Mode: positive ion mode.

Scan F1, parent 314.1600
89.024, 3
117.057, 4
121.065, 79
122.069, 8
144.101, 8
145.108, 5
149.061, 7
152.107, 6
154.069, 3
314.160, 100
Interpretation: Ion formula C15H24NO6+; adduct and structure open. (p = 0.97). Retention time: 0.3 min.
Assigned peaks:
89.024 = C3H5O3+
121.065 = C8H9O+
144.101 = C7H14NO2+
149.061 = C9H9O2+
152.107 = C9H14NO+
314.160 = precursor

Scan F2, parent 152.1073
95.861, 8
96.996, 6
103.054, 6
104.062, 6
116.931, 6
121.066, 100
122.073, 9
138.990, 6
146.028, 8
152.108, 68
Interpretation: Ion formula C9H14NO+; adduct and structure open. (p = 1.00). Retention time: 0.6 min.
Assigned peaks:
103.054 = C8H7+ (loss of CH7NO)
121.066 = C8H9O+ (loss of CH5N)
152.108 = precursor

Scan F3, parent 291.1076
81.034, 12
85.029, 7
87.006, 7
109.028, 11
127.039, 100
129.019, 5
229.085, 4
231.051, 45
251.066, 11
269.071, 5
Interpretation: Ion formula C12H19O8+; adduct and structure open. Likely class: Organooxygen compounds. (p = 1.00). Retention time: 1.5 min.
Assigned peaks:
81.034 = C5H5O+
85.029 = C4H5O2+
109.028 = C6H5O2+
127.039 = C6H7O3+
129.019 = C5H5O4+
231.051 = C9H11O7+ (loss of C3H8O)
Chance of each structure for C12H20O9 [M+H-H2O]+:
CC(C)OC1OC(COC(=O)CC(=O)O)C(O)C(O)C1O (in silico): 0.18
other: 0.82

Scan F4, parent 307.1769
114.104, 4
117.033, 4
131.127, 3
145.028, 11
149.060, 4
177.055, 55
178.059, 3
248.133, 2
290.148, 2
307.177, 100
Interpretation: Ion formula C15H23N4O3+; adduct and structure open. Likely class: Cinnamic acids and derivatives. (p = 1.00). Retention time: 1.8 min.
Assigned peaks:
117.033 = C8H5O+
145.028 = C9H5O2+
149.060 = C9H9O2+
177.055 = C10H9O3+
290.148 = C15H20N3O3+ (loss of NH3)
307.177 = precursor

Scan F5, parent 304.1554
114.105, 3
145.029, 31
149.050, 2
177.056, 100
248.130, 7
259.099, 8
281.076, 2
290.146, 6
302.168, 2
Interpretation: Ion formula C17H22NO4+; adduct and structure open. (p = 0.99). Retention time: 1.8 min.
Assigned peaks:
145.029 = C9H5O2+
177.056 = C10H9O3+
248.130 = C14H18NO3+ (loss of C3H4O)

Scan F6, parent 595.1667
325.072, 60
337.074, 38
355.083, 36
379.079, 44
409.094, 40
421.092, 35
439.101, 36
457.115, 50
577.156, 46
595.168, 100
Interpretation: Vicenin 2, C27H30O15, [M+H]+, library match (level 2). SMILES O=c1cc(-c2ccc(O)cc2)oc2c(C3OC(CO)C(O)C(O)C3O)c(O)c(C3OC(CO)C(O)C(O)C3O)c(O)c12 A positional isomer or stereoisomer could give the same spectrum. Retention time: 1.9 min.
Assigned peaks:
325.072 = C18H13O6+
337.074 = C12H17O11+
409.094 = C15H21O13+
577.156 = C27H29O14+ (loss of H2O)
595.168 = precursor

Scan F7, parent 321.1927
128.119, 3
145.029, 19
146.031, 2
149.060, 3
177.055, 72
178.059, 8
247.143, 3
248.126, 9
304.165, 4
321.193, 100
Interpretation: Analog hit: Feruloyl agmatine | COc1cc(C=CC(=O)NCCCCN=C(N)N)ccc1O | [M+H]+ | delta +14.0157 | +CH2. Likely C16H24N4O3, observed as [M+H]+. The link is tentative. Retention time: 1.9 min.
Assigned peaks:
128.119 = C6H14N3+
145.029 = C9H5O2+
149.060 = C9H9O2+
177.055 = C10H9O3+
247.143 = C14H19N2O2+ (loss of C2H6N2O)
304.165 = C16H22N3O3+ (loss of NH3)
321.193 = precursor

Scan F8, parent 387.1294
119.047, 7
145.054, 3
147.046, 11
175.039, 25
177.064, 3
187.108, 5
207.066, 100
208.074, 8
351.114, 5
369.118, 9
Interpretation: Ion formula C17H23O10+; adduct and structure open. Likely class: Cinnamic acids and derivatives. (p = 1.00). Retention time: 1.9 min.
Assigned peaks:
175.039 = C10H7O3+
207.066 = C11H11O4+
369.118 = C17H21O9+ (loss of H2O)

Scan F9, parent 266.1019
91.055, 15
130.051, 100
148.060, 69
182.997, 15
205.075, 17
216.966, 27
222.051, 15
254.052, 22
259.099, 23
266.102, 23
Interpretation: Likely formula C13H15NO5 ([M+H]+, ion C13H16NO5+). Likely class: Carboxylic acids and derivatives. (p = 0.92). Retention time: 2.0 min.
Assigned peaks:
91.055 = C7H7+
130.051 = C5H8NO3+
148.060 = C5H10NO4+
266.102 = precursor
Chance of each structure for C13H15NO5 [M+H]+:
N-Phenylacetylglutamic acid, O=C(O)CCC(NC(=O)Cc1ccccc1)C(=O)O: 0.41
CC(C(=O)O)C(NC(=O)Cc1ccccc1)C(=O)O (in silico): 0.06
other: 0.53

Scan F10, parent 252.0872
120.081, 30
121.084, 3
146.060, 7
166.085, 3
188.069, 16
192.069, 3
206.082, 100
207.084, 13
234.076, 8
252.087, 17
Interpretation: Ion formula C12H14NO5+; adduct and structure open. Likely class: Carboxylic acids and derivatives. (p = 1.00). Retention time: 2.0 min.
Assigned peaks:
120.081 = C8H10N+
146.060 = C9H8NO+
188.069 = C11H10NO2+ (loss of CH2O2 + H2O)
206.082 = C11H12NO3+ (loss of CH2O2)
234.076 = C12H12NO4+ (loss of H2O)
252.087 = precursor

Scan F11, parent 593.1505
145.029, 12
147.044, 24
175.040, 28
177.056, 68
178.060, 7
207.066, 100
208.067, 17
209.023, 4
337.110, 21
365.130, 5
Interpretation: Likely formula C27H28O15 ([M+H]+, ion C27H29O15+). Likely class: Organooxygen compounds. (p = 0.93). Retention time: 2.3 min.
Assigned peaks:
145.029 = C9H5O2+
147.044 = C9H7O2+
175.040 = C10H7O3+
207.066 = C11H11O4+

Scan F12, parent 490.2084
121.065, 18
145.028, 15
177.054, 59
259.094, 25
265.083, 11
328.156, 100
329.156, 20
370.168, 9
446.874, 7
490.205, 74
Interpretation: Likely formula C25H31NO9 ([M+H]+, ion C25H32NO9+). (p = 0.94). Retention time: 2.7 min.
Assigned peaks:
121.065 = C8H9O+
145.028 = C9H5O2+
177.054 = C10H9O3+
259.094 = C15H15O4+
328.156 = C19H22NO4+
370.168 = C21H24NO5+

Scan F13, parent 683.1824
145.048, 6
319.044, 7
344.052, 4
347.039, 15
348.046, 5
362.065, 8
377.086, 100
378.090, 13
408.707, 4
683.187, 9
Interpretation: Likely formula C30H34O18 ([M+H]+, ion C30H35O18+). (p = 0.91). Retention time: 3.0 min.
Assigned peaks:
319.044 = C15H11O8+
347.039 = C16H11O9+
377.086 = C18H17O9+
683.187 = precursor

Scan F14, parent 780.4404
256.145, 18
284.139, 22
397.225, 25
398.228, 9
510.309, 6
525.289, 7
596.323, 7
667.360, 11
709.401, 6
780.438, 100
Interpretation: Likely formula C39H57N9O8 ([M+H]+, ion C39H58N9O8+). Likely class: Carboxylic acids and derivatives. (p = 0.94). Retention time: 4.7 min.
Assigned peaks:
256.145 = C15H18N3O+
284.139 = C16H18N3O2+
709.401 = C36H53N8O7+ (loss of C3H5NO)
780.438 = precursor

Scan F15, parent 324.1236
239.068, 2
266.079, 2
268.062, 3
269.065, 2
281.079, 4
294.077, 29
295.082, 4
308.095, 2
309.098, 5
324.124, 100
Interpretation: Ion formula C19H18NO4+; adduct and structure open. Likely class: Quinolines and derivatives. (p = 1.00). Retention time: 6.6 min.
Assigned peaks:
239.068 = C15H11O3+ (loss of C4H7NO)
266.079 = C16H12NO3+ (loss of C3H6O)
268.062 = C15H10NO4+ (loss of C4H8)
281.079 = C17H13O4+ (loss of C2H5N)
294.077 = C17H12NO4+ (loss of C2H6)
324.124 = precursor

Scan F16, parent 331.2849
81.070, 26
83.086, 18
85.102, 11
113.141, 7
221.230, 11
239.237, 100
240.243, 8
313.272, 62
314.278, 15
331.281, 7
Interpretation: Likely formula C19H38O4 ([M+H]+, ion C19H39O4+). (p = 0.89). Retention time: 9.3 min.
Assigned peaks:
81.070 = C6H9+
83.086 = C6H11+
85.102 = C6H13+
239.237 = C16H31O+ (loss of C3H8O3)
313.272 = C19H37O3+ (loss of H2O)
331.281 = precursor

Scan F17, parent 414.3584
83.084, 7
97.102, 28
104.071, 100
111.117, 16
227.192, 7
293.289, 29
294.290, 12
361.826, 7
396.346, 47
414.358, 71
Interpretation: Ion formula C24H48NO4+; adduct and structure open. (p = 0.99). Retention time: 9.7 min.
Assigned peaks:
83.084 = C6H11+
97.102 = C7H13+
104.071 = C4H10NO2+
111.117 = C8H15+
396.346 = C24H46NO3+ (loss of H2O)
414.358 = precursor

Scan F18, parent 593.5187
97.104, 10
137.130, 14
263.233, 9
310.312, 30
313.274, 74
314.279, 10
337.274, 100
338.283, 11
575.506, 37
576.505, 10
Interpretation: Likely formula C37H68O5 ([M+H]+, ion C37H69O5+). Likely class: Glycerolipids. (p = 0.94). Retention time: 12.6 min.
Assigned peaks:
313.274 = C19H37O3+
337.274 = C21H37O3+
575.506 = C37H67O4+ (loss of H2O)

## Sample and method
Organism: Citrus sinensis
MS platform: maXis 4G
Preparation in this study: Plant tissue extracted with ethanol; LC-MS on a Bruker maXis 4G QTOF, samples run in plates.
Sample: strain: Parson Brown; hlb disease rating: 4.5; health: Sick; genotype: rootstock: Sour Orange; material: Budwood
Data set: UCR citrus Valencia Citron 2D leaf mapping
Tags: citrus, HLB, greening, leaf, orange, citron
